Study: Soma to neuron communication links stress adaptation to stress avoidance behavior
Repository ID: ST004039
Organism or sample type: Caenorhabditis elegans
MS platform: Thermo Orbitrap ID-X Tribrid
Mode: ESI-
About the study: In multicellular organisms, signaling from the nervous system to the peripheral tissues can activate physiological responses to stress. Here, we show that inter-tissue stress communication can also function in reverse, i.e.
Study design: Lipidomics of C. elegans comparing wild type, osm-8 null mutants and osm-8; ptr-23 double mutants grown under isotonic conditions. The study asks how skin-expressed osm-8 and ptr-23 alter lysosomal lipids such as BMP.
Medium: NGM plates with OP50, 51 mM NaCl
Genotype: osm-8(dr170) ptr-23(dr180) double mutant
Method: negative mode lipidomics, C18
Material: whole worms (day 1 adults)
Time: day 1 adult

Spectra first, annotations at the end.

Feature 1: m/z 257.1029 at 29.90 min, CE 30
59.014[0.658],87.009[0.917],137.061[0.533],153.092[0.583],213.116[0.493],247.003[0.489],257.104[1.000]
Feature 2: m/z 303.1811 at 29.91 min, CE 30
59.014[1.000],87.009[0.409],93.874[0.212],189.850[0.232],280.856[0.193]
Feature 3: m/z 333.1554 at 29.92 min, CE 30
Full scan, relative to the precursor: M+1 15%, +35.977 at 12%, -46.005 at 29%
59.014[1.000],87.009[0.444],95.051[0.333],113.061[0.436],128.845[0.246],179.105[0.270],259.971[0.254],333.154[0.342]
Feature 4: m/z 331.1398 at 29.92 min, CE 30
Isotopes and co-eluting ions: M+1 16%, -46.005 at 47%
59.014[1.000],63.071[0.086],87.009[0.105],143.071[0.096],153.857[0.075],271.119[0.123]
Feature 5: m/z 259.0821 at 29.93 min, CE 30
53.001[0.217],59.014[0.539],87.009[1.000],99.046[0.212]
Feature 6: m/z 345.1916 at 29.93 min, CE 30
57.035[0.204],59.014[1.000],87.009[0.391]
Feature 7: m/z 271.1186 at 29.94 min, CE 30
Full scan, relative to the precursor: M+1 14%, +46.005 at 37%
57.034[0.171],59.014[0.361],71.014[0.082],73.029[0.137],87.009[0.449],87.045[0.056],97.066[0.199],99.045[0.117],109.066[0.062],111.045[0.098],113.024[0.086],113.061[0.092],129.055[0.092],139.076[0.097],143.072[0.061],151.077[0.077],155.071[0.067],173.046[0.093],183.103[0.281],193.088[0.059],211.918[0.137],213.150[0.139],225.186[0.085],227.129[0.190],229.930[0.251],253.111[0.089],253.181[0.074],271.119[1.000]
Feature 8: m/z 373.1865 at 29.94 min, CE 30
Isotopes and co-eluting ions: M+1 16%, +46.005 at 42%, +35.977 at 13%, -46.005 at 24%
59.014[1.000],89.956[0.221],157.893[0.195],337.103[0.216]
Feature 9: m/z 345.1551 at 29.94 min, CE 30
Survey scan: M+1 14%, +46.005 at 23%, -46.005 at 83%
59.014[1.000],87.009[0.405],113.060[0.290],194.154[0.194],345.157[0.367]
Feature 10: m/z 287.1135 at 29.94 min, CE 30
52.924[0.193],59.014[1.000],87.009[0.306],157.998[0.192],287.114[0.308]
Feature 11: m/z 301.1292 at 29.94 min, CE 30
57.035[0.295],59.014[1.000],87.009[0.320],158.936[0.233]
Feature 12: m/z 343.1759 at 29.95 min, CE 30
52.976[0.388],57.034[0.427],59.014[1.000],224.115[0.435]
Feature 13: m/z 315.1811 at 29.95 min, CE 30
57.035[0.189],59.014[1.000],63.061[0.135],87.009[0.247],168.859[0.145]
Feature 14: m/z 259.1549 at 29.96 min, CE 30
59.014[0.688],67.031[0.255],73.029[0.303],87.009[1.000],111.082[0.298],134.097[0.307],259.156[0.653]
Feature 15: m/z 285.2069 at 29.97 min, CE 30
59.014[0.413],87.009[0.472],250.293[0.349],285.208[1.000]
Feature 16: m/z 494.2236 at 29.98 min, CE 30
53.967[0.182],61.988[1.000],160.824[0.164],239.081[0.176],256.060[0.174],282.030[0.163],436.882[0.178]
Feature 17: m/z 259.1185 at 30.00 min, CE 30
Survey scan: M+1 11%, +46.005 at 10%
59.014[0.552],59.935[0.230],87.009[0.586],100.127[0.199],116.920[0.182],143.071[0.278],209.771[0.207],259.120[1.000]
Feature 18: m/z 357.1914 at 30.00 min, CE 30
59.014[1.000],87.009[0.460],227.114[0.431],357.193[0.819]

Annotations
1 (257.1029): The ion is C12H17O6-.
Fragment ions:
m/z 257.104 C12H17O6- precursor
m/z 153.092 C9H13O2-
m/z 137.061 C8H9O2-
m/z 87.009 C3H3O3-
m/z 59.014 C2H3O2-
2 (303.1811): The ion is C15H27O6-.
Fragment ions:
m/z 87.009 C3H3O3-
m/z 59.014 C2H3O2-
3 (333.1554): The ion is C15H25O8-.
Fragment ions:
m/z 333.154 C15H25O8- precursor
m/z 113.061 C6H9O2-
m/z 95.051 C6H7O-
m/z 87.009 C3H3O3-
m/z 59.014 C2H3O2-
4 (331.1398): The ion is C15H23O8-.
Fragment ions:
m/z 271.119 C13H19O6- loss of C2H4O2
m/z 143.071 C7H11O3-
m/z 87.009 C3H3O3-
m/z 59.014 C2H3O2-
5 (259.0821): The ion is C11H15O7-.
Fragment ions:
m/z 99.046 C5H7O2-
m/z 87.009 C3H3O3-
m/z 59.014 C2H3O2-
Structure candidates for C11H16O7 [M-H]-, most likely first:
CC(=O)C1(O)OC(C)C(O)(C(C)=O)C1(O)C(C)=O 0.18
5,5-diacetyl-2,3,4-trihydroxy-6-oxoheptanal, CC(=O)C(C(C)=O)(C(C)=O)C(O)C(O)C(O)C=O 0.17
CC(=O)OC1C(C)OC(O)(C(C)=O)C1(O)C(C)=O 0.14
not listed 0.51
6 (345.1916): The ion is C17H29O7-.
Fragment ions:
m/z 87.009 C3H3O3-
m/z 59.014 C2H3O2-
m/z 57.035 C3H5O-
7 (271.1186): The ion is C13H19O6-.
Fragment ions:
m/z 271.119 C13H19O6- precursor
m/z 227.129 C12H19O4- loss of CO2
m/z 193.088 C11H13O3- loss of C2H6O3
m/z 183.103 C10H15O3- loss of C3H4O3
m/z 173.046 C7H9O5- loss of C6H10O
m/z 155.071 C8H11O3-
m/z 151.077 C9H11O2-
m/z 143.072 C7H11O3-
m/z 139.076 C8H11O2-
m/z 129.055 C6H9O3-
m/z 113.061 C6H9O2-
m/z 113.024 C5H5O3-
m/z 111.045 C6H7O2-
m/z 109.066 C7H9O-
m/z 99.045 C5H7O2-
m/z 97.066 C6H9O-
m/z 87.045 C4H7O2-
m/z 87.009 C3H3O3-
m/z 73.029 C3H5O2-
m/z 71.014 C3H3O2-
m/z 59.014 C2H3O2-
m/z 57.034 C3H5O-
8 (373.1865): The ion is C18H29O8-.
Fragment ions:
m/z 59.014 C2H3O2-
9 (345.1551): The ion is C16H25O8-.
Fragment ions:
m/z 345.157 C16H25O8- precursor
m/z 113.060 C6H9O2-
m/z 87.009 C3H3O3-
m/z 59.014 C2H3O2-
10 (287.1135): The ion is C13H19O7-.
Fragment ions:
m/z 287.114 C13H19O7- precursor
m/z 87.009 C3H3O3-
m/z 59.014 C2H3O2-
11 (301.1292): The ion is C14H21O7-.
Fragment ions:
m/z 87.009 C3H3O3-
m/z 59.014 C2H3O2-
m/z 57.035 C3H5O-
12 (343.1759): The ion is C17H27O7-.
Fragment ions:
m/z 59.014 C2H3O2-
m/z 57.034 C3H5O-
13 (315.1811): The ion is C16H27O6-.
Fragment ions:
m/z 87.009 C3H3O3-
m/z 59.014 C2H3O2-
m/z 57.035 C3H5O-
14 (259.1549): The ion is C13H23O5-.
Fragment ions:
m/z 259.156 C13H23O5- precursor
m/z 111.082 C7H11O-
m/z 87.009 C3H3O3-
m/z 73.029 C3H5O2-
m/z 59.014 C2H3O2-
15 (285.2069): The ion is C16H29O4-.
Fragment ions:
m/z 285.208 C16H29O4- precursor
m/z 87.009 C3H3O3-
m/z 59.014 C2H3O2-
16 (494.2236): Not annotated.
17 (259.1185): The ion is C12H19O6-.
Fragment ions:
m/z 259.120 C12H19O6- precursor
m/z 143.071 C7H11O3-
m/z 87.009 C3H3O3-
m/z 59.014 C2H3O2-
18 (357.1914): The ion is C18H29O7-.
Fragment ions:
m/z 357.193 C18H29O7- precursor
m/z 227.114 C8H19O7-
m/z 87.009 C3H3O3-
m/z 59.014 C2H3O2-
